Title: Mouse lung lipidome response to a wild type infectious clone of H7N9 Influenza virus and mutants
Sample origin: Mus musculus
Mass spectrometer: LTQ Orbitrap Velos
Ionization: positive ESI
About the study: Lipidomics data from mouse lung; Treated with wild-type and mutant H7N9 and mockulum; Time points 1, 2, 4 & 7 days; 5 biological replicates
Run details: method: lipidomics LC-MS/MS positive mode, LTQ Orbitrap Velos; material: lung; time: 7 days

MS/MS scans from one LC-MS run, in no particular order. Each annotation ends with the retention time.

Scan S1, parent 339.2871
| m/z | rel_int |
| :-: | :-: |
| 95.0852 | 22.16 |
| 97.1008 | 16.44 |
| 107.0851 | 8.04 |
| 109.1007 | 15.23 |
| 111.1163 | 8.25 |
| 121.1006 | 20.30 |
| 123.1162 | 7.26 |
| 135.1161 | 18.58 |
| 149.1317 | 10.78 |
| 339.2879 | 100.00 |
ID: Ion formula C21H39O3+; adduct and structure open. It comes off at 2414 s.
Peak assignments: 339.2879 precursor; 149.1317 C11H17+; 135.1161 C10H15+; 123.1162 C9H15+; 121.1006 C9H13+; 111.1163 C8H15+; 109.1007 C8H13+; 107.0851 C8H11+; 97.1008 C7H13+; 95.0852 C7H11+

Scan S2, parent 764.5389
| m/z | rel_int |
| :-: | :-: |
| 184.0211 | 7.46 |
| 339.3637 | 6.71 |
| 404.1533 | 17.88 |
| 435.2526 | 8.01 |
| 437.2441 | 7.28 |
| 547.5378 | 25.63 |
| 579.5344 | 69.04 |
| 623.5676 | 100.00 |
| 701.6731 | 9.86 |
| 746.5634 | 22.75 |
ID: phosphatidylserine; PS 34:0; C40H78NO10P; [M+H]+. Only the total of carbons and double bonds is known. It comes off at 2103 s.
Peak assignments: 579.5344 C37H71O4+

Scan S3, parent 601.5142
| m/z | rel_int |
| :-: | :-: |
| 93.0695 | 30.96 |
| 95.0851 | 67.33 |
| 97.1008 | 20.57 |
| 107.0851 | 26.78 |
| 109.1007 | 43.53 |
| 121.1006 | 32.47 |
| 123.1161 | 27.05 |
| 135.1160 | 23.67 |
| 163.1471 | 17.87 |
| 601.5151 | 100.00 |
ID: Ion C39H69O4+, likely [M+H-H2O]+ of C39H70O5; structure open. It comes off at 2448 s.
Peak assignments: 601.5151 precursor; 163.1471 C12H19+; 135.1160 C10H15+; 123.1161 C9H15+; 121.1006 C9H13+; 109.1007 C8H13+; 107.0851 C8H11+; 97.1008 C7H13+; 95.0851 C7H11+; 93.0695 C7H9+

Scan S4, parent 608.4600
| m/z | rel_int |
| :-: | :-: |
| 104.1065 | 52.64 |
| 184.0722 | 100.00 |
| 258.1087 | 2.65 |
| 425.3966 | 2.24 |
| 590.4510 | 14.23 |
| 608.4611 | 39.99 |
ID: [M+H]+ of LPC 24:0, C32H66NO7P (rule-based lipid annotation). It comes off at 2494 s.
Peak assignments: 608.4611 precursor; 590.4510 C32H65NO6P+; 184.0722 C5H15NO4P+; 104.1065 C5H14NO+

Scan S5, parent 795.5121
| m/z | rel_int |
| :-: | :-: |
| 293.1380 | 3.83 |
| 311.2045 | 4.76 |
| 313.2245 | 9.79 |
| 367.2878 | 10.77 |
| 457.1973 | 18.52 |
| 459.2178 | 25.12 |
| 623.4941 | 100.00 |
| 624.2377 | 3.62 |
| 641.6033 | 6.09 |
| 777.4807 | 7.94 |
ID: Ion C44H76O10P+, likely [M+H]+ of C44H75O10P; structure open. Class: Glycerophospholipids. It comes off at 2175 s.
Peak assignments: 457.1973 C22H34O8P+; 311.2045 C14H31O7+

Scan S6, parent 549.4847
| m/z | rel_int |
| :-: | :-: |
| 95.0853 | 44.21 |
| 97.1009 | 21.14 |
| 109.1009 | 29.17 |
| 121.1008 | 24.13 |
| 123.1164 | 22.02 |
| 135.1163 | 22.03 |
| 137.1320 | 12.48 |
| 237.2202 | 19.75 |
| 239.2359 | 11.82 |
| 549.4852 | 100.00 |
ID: Ion formula C35H65O4+; adduct and structure open. It comes off at 2185 s.
Peak assignments: 549.4852 precursor; 239.2359 C16H31O+; 237.2202 C16H29O+; 137.1320 C10H17+; 135.1163 C10H15+; 123.1164 C9H15+; 121.1008 C9H13+; 109.1009 C8H13+; 97.1009 C7H13+; 95.0853 C7H11+

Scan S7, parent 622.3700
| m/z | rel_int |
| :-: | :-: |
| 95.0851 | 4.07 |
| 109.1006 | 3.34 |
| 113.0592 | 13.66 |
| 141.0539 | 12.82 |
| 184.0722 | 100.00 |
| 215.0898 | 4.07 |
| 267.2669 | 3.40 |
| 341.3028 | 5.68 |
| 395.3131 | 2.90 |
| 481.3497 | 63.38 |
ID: Ion formula C30H57NO10P+; adduct and structure open. It comes off at 1354 s.
Peak assignments: 481.3497 C28H49O6+; 341.3028 C21H41O3+; 215.0898 C10H15O5+; 184.0722 C5H15NO4P+; 141.0539 C7H9O3+; 113.0592 C6H9O2+; 95.0851 C7H11+

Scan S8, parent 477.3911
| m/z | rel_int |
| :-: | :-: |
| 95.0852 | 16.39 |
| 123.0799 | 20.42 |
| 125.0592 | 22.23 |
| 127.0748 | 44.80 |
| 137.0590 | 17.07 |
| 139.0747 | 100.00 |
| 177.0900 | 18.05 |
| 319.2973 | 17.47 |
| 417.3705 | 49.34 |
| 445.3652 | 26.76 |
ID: Ion formula C30H53O4+; adduct and structure open. It comes off at 1623 s.
Peak assignments: 445.3652 C29H49O3+; 417.3705 C28H49O2+; 319.2973 C22H39O+; 177.0900 C11H13O2+; 139.0747 C8H11O2+; 137.0590 C8H9O2+; 127.0748 C7H11O2+; 125.0592 C7H9O2+; 123.0799 C8H11O+; 95.0852 C7H11+

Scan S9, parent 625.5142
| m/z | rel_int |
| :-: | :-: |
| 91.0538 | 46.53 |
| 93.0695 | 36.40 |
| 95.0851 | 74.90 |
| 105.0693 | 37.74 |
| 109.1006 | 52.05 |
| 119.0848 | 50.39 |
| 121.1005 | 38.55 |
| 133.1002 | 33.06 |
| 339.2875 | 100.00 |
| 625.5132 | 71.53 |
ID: Ion formula C41H69O4+; adduct and structure open. It comes off at 2399 s.
Peak assignments: 625.5132 precursor; 339.2875 C21H39O3+; 133.1002 C10H13+; 121.1005 C9H13+; 119.0848 C9H11+; 109.1006 C8H13+; 105.0693 C8H9+; 95.0851 C7H11+; 93.0695 C7H9+; 91.0538 C7H7+

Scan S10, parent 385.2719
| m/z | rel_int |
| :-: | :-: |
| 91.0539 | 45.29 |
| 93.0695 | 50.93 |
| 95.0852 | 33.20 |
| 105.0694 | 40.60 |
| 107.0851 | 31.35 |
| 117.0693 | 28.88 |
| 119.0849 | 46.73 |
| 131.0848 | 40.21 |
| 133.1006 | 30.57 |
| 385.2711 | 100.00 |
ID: Ion formula C25H37O3+; adduct and structure open. It comes off at 1986 s.
Peak assignments: 385.2711 precursor; 133.1006 C10H13+; 131.0848 C10H11+; 119.0849 C9H11+; 117.0693 C9H9+; 107.0851 C8H11+; 105.0694 C8H9+; 95.0852 C7H11+; 93.0695 C7H9+; 91.0539 C7H7+

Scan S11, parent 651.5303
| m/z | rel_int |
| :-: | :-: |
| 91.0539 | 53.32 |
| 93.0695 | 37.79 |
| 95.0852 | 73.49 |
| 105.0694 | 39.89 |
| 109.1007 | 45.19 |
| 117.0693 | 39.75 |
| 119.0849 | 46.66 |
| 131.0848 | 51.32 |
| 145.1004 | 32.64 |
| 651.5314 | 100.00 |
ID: Ion C43H71O4+, likely [M+H-H2O]+ of C43H72O5; structure open. Class: Glycerolipids. It comes off at 2524 s.
Peak assignments: 651.5314 precursor; 145.1004 C11H13+; 131.0848 C10H11+; 119.0849 C9H11+; 117.0693 C9H9+; 109.1007 C8H13+; 105.0694 C8H9+; 95.0852 C7H11+; 93.0695 C7H9+; 91.0539 C7H7+

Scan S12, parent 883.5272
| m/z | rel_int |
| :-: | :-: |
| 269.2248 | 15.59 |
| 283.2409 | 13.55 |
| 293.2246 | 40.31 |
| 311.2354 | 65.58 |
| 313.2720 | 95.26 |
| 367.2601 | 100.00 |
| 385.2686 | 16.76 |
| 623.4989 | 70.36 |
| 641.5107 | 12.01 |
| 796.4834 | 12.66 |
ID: Lipid PI 38:6 (C47H79O13P, [M+H]+); chains and positions are not fixed. It comes off at 2090 s.
Peak assignments: 796.4834 C43H73O11P+•; 385.2686 C18H42O6P+; 313.2720 C19H37O3+; 311.2354 C22H31O+; 293.2246 C22H29+; 283.2409 C21H31+; 269.2248 C20H29+
